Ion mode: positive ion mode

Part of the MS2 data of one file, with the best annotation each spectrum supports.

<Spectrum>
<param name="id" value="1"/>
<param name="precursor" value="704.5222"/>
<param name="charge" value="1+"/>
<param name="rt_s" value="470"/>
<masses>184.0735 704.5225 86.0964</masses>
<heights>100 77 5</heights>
<assignment>"C5H15NO4P+" "C38H75NO8P+ (precursor)" "C5H12N+"</assignment>
</Spectrum>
C38H75NO8P+; most likely C38H74NO8P as [M+H]+. No structure assigned. Class: Glycerophospholipids. Estimated probability 0.97.

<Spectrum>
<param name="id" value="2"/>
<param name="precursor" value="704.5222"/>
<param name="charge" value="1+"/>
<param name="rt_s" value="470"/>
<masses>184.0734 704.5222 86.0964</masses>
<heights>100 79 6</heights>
<assignment>"C5H15NO4P+" "C38H75NO8P+ (precursor)" "C5H12N+"</assignment>
</Spectrum>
C38H75NO8P+; most likely C38H74NO8P as [M+H]+. No structure assigned. Class: Glycerophospholipids. Estimated probability 0.97.

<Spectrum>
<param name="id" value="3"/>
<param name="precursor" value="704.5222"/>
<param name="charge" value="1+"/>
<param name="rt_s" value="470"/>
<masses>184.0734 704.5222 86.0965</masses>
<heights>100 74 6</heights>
<assignment>"C5H15NO4P+" "C38H75NO8P+ (precursor)" "C5H12N+"</assignment>
</Spectrum>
C38H75NO8P+; most likely C38H74NO8P as [M+H]+. No structure assigned. Estimated probability 0.97.

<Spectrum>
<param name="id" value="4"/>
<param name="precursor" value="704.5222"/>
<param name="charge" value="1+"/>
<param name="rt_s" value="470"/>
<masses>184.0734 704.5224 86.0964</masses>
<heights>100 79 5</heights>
<assignment>"C5H15NO4P+" "C38H75NO8P+ (precursor)" "C5H12N+"</assignment>
</Spectrum>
C38H75NO8P+; most likely C38H74NO8P as [M+H]+. No structure assigned. Class: Glycerophospholipids. Estimated probability 0.96.

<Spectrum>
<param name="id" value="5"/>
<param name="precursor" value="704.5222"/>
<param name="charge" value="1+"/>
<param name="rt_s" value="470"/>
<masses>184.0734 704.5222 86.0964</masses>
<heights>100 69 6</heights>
<assignment>"C5H15NO4P+" "C38H75NO8P+ (precursor)" "C5H12N+"</assignment>
</Spectrum>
C38H75NO8P+; most likely C38H74NO8P as [M+H]+. No structure assigned. Class: Glycerophospholipids. Estimated probability 0.97.

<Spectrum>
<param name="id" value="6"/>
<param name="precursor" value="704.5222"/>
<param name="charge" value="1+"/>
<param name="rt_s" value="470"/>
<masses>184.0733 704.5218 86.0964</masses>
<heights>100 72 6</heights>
<assignment>"C5H15NO4P+" "C38H75NO8P+ (precursor)" "C5H12N+"</assignment>
</Spectrum>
C38H75NO8P+; most likely C38H74NO8P as [M+H]+. No structure assigned. Class: Glycerophospholipids. Estimated probability 0.97.

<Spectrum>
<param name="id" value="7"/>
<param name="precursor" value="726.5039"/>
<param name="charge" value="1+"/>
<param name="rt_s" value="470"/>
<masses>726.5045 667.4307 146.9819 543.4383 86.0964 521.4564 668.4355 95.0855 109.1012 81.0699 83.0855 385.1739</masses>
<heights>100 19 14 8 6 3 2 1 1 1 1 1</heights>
<assignment>"C38H74NNaO8P+ (precursor)" "C35H65NaO8P+" "C2H5NaO4P+" "C33H60NaO4+" "C5H12N+" "C33H61O4+" "" "C7H11+" "C8H13+" "C6H9+" "C6H11+" ""</assignment>
</Spectrum>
[M+Na]+ of PC 30:1, C38H74NO8P. Estimated probability 0.95.

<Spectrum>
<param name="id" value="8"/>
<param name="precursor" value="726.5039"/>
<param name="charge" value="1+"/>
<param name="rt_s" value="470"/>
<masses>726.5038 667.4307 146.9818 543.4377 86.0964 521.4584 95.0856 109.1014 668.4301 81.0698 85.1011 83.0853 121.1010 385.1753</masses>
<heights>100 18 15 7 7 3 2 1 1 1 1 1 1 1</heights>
<assignment>"C38H74NNaO8P+ (precursor)" "C35H65NaO8P+" "C2H5NaO4P+" "C33H60NaO4+" "C5H12N+" "C36H59NO+•" "C7H11+" "C8H13+" "" "C6H9+" "C6H13+" "" "" ""</assignment>
</Spectrum>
[M+Na]+ of PC 30:1, C38H74NO8P. Estimated probability 0.94.

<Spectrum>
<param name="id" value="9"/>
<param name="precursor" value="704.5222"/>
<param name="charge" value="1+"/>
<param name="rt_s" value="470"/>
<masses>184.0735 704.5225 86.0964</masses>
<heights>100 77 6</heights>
<assignment>"C5H15NO4P+" "C38H75NO8P+ (precursor)" "C5H12N+"</assignment>
</Spectrum>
C38H75NO8P+; most likely C38H74NO8P as [M+H]+. No structure assigned. Class: Glycerophospholipids. Estimated probability 0.97.

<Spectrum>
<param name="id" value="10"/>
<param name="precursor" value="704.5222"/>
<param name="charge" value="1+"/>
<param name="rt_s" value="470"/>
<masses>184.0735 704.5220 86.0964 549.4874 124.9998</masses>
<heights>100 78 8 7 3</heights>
<assignment>"C5H15NO4P+" "C38H75NO8P+ (precursor)" "C5H12N+" "C35H65O4+" ""</assignment>
</Spectrum>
C38H75NO8P+; most likely C38H74NO8P as [M+H]+. No structure assigned. Class: Glycerophospholipids. Estimated probability 0.96.

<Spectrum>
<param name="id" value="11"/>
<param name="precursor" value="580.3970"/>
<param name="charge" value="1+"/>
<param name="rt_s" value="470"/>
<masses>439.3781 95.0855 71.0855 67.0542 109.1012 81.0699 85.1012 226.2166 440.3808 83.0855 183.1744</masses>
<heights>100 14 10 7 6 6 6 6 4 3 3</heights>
<assignment>"C27H51O4+" "C7H11+" "C5H11+" "C5H7+" "C8H13+" "C6H9+" "C6H13+" "C14H28NO+" "" "" ""</assignment>
</Spectrum>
[M+H]+ of PE 24:0, C29H58NO8P (rule-based lipid annotation).

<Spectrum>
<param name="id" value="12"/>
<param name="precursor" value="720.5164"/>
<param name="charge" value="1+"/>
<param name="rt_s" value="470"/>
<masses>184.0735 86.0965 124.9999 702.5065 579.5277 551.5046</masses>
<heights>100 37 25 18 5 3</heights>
<assignment>"C5H15NO4P+" "C5H12N+" "C2H6O4P+" "C38H73NO8P+" "" ""</assignment>
</Spectrum>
Ion formula C38H75NO9P+; adduct and structure open. Class: Glycerophospholipids. Estimated probability 0.96.

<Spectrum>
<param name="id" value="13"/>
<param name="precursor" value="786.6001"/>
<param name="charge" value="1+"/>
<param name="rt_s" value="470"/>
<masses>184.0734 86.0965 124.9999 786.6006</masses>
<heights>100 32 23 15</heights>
<assignment>"C5H15NO4P+" "C5H12N+" "C2H6O4P+" "C44H85NO8P+ (precursor)"</assignment>
</Spectrum>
Level 3: PC 36:2 | C44H84NO8P | [M+H]+.

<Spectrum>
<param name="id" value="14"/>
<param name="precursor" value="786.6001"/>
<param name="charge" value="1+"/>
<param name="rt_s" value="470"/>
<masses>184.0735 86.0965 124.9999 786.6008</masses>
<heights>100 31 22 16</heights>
<assignment>"C5H15NO4P+" "C5H12N+" "C2H6O4P+" "C44H85NO8P+ (precursor)"</assignment>
</Spectrum>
Fragments are those of a phosphatidylcholine. Mass fits PC 36:2, C44H84NO8P, as [M+H]+.

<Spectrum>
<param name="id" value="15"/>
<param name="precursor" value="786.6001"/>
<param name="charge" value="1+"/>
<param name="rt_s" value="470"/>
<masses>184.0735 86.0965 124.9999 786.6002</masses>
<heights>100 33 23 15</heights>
<assignment>"C5H15NO4P+" "C5H12N+" "C2H6O4P+" "C44H85NO8P+ (precursor)"</assignment>
</Spectrum>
phosphatidylcholine; PC 36:2; C44H84NO8P; [M+H]+.

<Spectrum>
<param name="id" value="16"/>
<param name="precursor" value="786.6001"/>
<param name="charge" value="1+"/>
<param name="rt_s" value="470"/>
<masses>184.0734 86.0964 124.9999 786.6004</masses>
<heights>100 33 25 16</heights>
<assignment>"C5H15NO4P+" "C5H12N+" "C2H6O4P+" "C44H85NO8P+ (precursor)"</assignment>
</Spectrum>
PC 36:2, C44H84NO8P, [M+H]+; phosphatidylcholine by its class-specific fragments.

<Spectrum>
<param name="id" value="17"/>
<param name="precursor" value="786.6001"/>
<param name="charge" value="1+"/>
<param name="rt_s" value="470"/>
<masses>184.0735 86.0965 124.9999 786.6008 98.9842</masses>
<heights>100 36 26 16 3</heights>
<assignment>"C5H15NO4P+" "C5H12N+" "C2H6O4P+" "C44H85NO8P+ (precursor)" ""</assignment>
</Spectrum>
Ion formula C44H85NO8P+; adduct and structure open. Class: Glycerophospholipids. Estimated probability 1.00.

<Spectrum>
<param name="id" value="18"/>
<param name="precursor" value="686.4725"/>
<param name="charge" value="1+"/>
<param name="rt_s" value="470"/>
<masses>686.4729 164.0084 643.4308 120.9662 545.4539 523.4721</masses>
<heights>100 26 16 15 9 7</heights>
<assignment>"C35H70NNaO8P+ (precursor)" "C2H8NNaO4P+" "C33H65NaO8P+" "" "C33H62NaO4+" "C33H63O4+"</assignment>
</Spectrum>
C35H70NNaO8P+; most likely C35H70NO8P as [M+Na]+. No structure assigned. Class: Glycerophospholipids. Estimated probability 0.94.

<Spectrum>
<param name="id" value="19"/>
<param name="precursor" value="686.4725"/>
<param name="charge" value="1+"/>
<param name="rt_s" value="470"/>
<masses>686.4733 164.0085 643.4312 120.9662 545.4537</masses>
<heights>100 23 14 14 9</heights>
<assignment>"C35H70NNaO8P+ (precursor)" "C2H8NNaO4P+" "C33H65NaO8P+" "" "C33H62NaO4+"</assignment>
</Spectrum>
C35H70NNaO8P+; most likely C35H70NO8P as [M+Na]+. No structure assigned. Estimated probability 0.99.

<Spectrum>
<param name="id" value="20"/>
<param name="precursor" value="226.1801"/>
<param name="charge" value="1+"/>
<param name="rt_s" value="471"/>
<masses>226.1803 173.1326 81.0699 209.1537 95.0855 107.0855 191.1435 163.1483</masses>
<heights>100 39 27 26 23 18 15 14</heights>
<assignment>"C13H24NO2+ (precursor)" "C13H17+" "C6H9+" "C13H21O2+" "C7H11+" "C8H11+" "C13H19O+" "C12H19+"</assignment>
</Spectrum>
Ion formula C13H24NO2+; adduct and structure open. Estimated probability 0.98.

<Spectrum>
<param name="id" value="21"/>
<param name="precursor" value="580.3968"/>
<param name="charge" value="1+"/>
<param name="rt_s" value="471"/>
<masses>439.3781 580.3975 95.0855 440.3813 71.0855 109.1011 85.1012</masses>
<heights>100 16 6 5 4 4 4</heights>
<assignment>"C27H51O4+" "C29H59NO8P+ (precursor)" "C7H11+" "" "C5H11+" "C8H13+" ""</assignment>
</Spectrum>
PE 24:0, C29H58NO8P, [M+H]+; phosphatidylethanolamine by its class-specific fragments.

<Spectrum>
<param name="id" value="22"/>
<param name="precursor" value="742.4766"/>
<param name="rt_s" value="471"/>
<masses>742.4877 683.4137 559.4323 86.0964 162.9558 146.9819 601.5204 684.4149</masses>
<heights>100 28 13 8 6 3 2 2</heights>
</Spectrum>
No confident match or formula.

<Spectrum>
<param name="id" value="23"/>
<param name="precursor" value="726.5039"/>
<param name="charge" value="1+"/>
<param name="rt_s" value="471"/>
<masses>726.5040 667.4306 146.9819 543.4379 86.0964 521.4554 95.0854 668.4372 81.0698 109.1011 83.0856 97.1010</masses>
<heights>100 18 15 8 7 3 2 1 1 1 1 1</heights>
<assignment>"C38H74NNaO8P+ (precursor)" "C35H65NaO8P+" "C2H5NaO4P+" "C33H60NaO4+" "C5H12N+" "" "C7H11+" "" "C6H9+" "C8H13+" "C6H11+" ""</assignment>
</Spectrum>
[M+Na]+ of PC 30:1, C38H74NO8P. Estimated probability 0.94.

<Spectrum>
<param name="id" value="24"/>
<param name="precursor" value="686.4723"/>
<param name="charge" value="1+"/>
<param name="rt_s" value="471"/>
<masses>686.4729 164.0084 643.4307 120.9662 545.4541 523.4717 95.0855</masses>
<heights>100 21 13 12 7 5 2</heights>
<assignment>"C35H70NNaO8P+ (precursor)" "C2H8NNaO4P+" "C33H65NaO8P+" "" "C33H62NaO4+" "C33H63O4+" "C7H11+"</assignment>
</Spectrum>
C35H70NNaO8P+; most likely C35H70NO8P as [M+Na]+. No structure assigned. Class: Glycerophospholipids. Estimated probability 0.94.

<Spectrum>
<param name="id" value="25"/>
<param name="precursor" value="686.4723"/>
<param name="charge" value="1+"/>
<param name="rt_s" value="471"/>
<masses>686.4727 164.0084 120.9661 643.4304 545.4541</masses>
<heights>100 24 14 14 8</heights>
<assignment>"C35H70NNaO8P+ (precursor)" "C2H8NNaO4P+" "" "C33H65NaO8P+" "C33H62NaO4+"</assignment>
</Spectrum>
C35H70NNaO8P+; most likely C35H70NO8P as [M+Na]+. No structure assigned. Class: Glycerophospholipids. Estimated probability 0.99.

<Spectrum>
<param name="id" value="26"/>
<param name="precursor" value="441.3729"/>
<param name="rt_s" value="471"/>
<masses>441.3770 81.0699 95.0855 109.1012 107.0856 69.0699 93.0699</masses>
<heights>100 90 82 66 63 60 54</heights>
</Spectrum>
Not annotated.

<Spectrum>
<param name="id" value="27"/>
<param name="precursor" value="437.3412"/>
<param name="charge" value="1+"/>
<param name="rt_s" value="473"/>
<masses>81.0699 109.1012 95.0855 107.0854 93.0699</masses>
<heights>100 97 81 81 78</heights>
<assignment>"C6H9+" "C8H13+" "C7H11+" "C8H11+" "C7H9+"</assignment>
</Spectrum>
Ion formula C30H45O2+; adduct and structure open. Estimated probability 0.98.

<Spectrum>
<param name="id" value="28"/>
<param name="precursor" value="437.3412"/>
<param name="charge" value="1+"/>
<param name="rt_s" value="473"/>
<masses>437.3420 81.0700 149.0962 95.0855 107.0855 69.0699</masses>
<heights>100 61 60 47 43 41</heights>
<assignment>"C30H45O2+ (precursor)" "C6H9+" "C10H13O+" "C7H11+" "C8H11+" "C5H9+"</assignment>
</Spectrum>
Ion formula C30H45O2+; adduct and structure open. Estimated probability 0.99.

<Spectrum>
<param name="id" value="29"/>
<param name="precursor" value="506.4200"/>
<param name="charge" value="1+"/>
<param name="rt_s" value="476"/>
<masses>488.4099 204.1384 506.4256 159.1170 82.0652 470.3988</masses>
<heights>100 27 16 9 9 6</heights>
<assignment>"C31H54NO3+" "C13H18NO+" "C31H56NO4+ (precursor)" "C12H15+" "C5H8N+" "C31H52NO2+"</assignment>
</Spectrum>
Ion formula probably C31H56NO4+. Estimated probability 0.63.

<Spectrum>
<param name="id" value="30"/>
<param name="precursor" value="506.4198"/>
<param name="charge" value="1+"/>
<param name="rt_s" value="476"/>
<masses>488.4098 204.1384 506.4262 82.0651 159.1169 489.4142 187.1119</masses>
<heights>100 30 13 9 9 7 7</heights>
<assignment>"C31H54NO3+" "C13H18NO+" "C31H56NO4+ (precursor)" "C5H8N+" "C12H15+" "" "C13H15O+"</assignment>
</Spectrum>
Ion formula probably C31H56NO4+. Estimated probability 0.63.

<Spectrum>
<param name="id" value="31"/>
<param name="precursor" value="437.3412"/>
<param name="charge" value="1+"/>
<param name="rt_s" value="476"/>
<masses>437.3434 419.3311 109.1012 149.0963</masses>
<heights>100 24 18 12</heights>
<assignment>"C30H45O2+ (precursor)" "C30H43O+" "C8H13+" "C10H13O+"</assignment>
</Spectrum>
Ion formula C30H45O2+; adduct and structure open. Estimated probability 0.99.

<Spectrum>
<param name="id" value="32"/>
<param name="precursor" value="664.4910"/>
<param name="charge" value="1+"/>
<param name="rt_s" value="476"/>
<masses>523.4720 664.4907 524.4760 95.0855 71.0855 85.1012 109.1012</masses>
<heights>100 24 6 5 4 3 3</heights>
<assignment>"C33H63O4+" "C35H71NO8P+ (precursor)" "" "C7H11+" "" "" ""</assignment>
</Spectrum>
[M+H]+ of PE 30:0, C35H70NO8P (rule-based lipid annotation).

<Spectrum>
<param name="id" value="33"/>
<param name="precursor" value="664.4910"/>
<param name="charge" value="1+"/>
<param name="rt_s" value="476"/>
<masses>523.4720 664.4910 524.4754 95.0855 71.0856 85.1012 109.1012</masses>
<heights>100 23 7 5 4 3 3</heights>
<assignment>"C33H63O4+" "C35H71NO8P+ (precursor)" "" "C7H11+" "" "" ""</assignment>
</Spectrum>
[M+H]+ of PE 30:0, C35H70NO8P (rule-based lipid annotation). Sum composition; the individual chains are not resolved.
